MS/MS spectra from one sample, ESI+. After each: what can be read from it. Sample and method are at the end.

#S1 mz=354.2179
84.081:10[C5H10N+] 86.096:4 105.070:22[C8H9+] 112.112:6[C7H14N+] 122.096:8[C8H12N+] 148.076:9[C9H10NO+] 190.122:100[C12H16NO+] 191.107:5[C12H15O2+] 207.149:15[C12H19N2O+] 337.190:18[C21H25N2O2+ (NH3 lost)]
Annotation: Likely formula C21H27N3O2 ([M+H]+, ion C21H28N3O2+). Confidence 0.70. It comes off at 2.9 min.

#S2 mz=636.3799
84.081:3 86.097:5 87.044:17[C4H7O2+] 89.060:100[C4H9O2+] 104.107:6 117.054:21[C5H9O3+] 117.091:6[C6H13O2+] 131.071:4 133.086:67[C6H13O3+] 161.081:6[C7H13O4+] 177.112:18[C8H17O4+] 184.073:4 205.107:15[C9H17O5+] 221.139:6[C10H21O5+]
Annotation: Likely formula C27H54O15 ([M+NH4]+, ion C27H58NO15+). Likely class: Carboxylic acids and derivatives. Confidence 0.97. It comes off at 2.9 min.
Chance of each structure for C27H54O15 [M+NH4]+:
- O=C(O)CCOCCOCCOCCOCCOCCOCCOCCOCCOCCOCCOCCOCCO (18%)
- COC(=O)COCCOCCOCCOCCOCCOCCOCCOCCOCCOCCOCCOCCO (13%)
- O=COCCOCCOCCOCCOCCOCCOCCOCCOCCOCCOCCOCCOCCO (in silico) (5%)
- none of these (64%)

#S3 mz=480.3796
84.081:26[C5H10N+] 98.096:6[C6H12N+] 112.112:62[C7H14N+] 129.138:42[C7H17N2+] 146.165:9[C7H20N3+] 288.232:12[C19H30NO+] 314.248:6 346.275:12[C22H36NO2+] 351.300:5[C21H39N2O2+] 374.269:7 391.295:9[C23H39N2O3+ (C4H11NO lost)] 409.305:17[C23H41N2O4+ (C4H9N lost)] 463.352:19[C27H47N2O4+ (NH3 lost)] 480.378:100[precursor]
Annotation: Likely formula C27H49N3O4 ([M+H]+, ion C27H50N3O4+). Confidence 0.91. It comes off at 2.9 min.

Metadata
Organism or sample type: Tunicata
MS platform: Q Exactive
Preparation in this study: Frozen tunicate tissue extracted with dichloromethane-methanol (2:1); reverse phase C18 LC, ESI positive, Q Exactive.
This injection: material: tunicate tissue; method: C18 reverse phase, ESI positive, Q Exactive; extract: dichloromethane-methanol (2:1)
Dataset: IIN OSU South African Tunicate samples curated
